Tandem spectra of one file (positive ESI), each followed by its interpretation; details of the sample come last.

MsmsSpectrum(id="F1", selectedIonMz=310.2714, z="1+", x=[101.0593,59.0495,81.0699,95.0853,86.0600,109.1006,93.0696,60.0448,69.0701,57.0704,67.0544,119.0845,87.0440,71.0855,107.0851,135.1156,121.1005,123.1162,131.0850,57.0338,83.0853,97.1010,117.0903,115.0750,133.1007,79.0542,97.0644,292.2592], int=[1.00,0.89,0.75,0.44,0.25,0.19,0.15,0.13,0.09,0.08,0.08,0.08,0.08,0.08,0.08,0.08,0.07,0.07,0.07,0.07,0.07,0.06,0.06,0.06,0.06,0.06,0.05,0.05], assignment=["C5H9O2+","C3H7O+","C6H9+","C7H11+","C4H8NO+","C8H13+","C7H9+","C2H6NO+","C5H9+","C4H9+","C5H7+","C9H11+","C4H7O2+","C5H11+","C8H11+","C10H15+","C9H13+","C9H15+","C10H11+","C3H5O+","C6H11+","C7H13+","C6H13O2+","C6H11O2+","C10H13+","C6H7+","C6H9O+",""])
Interpretation: Composition C19H36NO2+; not identified further. Retention 824 s.

MsmsSpectrum(id="F2", selectedIonMz=302.3033, z="1+", x=[302.3026,89.0596,113.0591,207.1153,88.0755,256.2619,284.2919,106.0857,133.0847,70.0653,57.0702,257.0971,85.1010,102.0910,71.0858,81.0696,208.1182,122.0799,58.0654,74.0602,258.2772,109.1009,125.0952,83.0855,95.0850,89.9170,78.0223,72.1011], int=[1.00,0.17,0.13,0.13,0.09,0.09,0.08,0.07,0.05,0.03,0.03,0.03,0.03,0.02,0.02,0.01,0.01,0.01,0.01,0.01,0.01,0.01,0.01,0.01,0.01,0.01,0.01,0.01], assignment=["C18H40NO2+ (precursor)","","","","","C16H34NO+","C18H38NO+","","","","C4H9+","","C6H13+","","C5H11+","C6H9+","","","","","C16H36NO+","C8H13+","C8H13O+","C6H11+","C7H11+","","",""])
Interpretation: Composition C18H40NO2+; not identified further. Retention 832 s.

MsmsSpectrum(id="F3", selectedIonMz=316.3188, z="1+", x=[316.3182,106.0858,88.0756,57.0703,71.0857,85.1011,70.0653,102.0910,104.0702,107.0891,298.3077], int=[1.00,0.47,0.16,0.14,0.14,0.09,0.04,0.02,0.02,0.02,0.02], assignment=["C19H42NO2+ (precursor)","","","C4H9+","C5H11+","C6H13+","","","","","C19H40NO+"])
Interpretation: Composition C19H42NO2+; not identified further. Retention 836 s.

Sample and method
Sample origin: Theonella swinhoei
MS platform: Q Exactive
Strain: yellow chemotype
Title: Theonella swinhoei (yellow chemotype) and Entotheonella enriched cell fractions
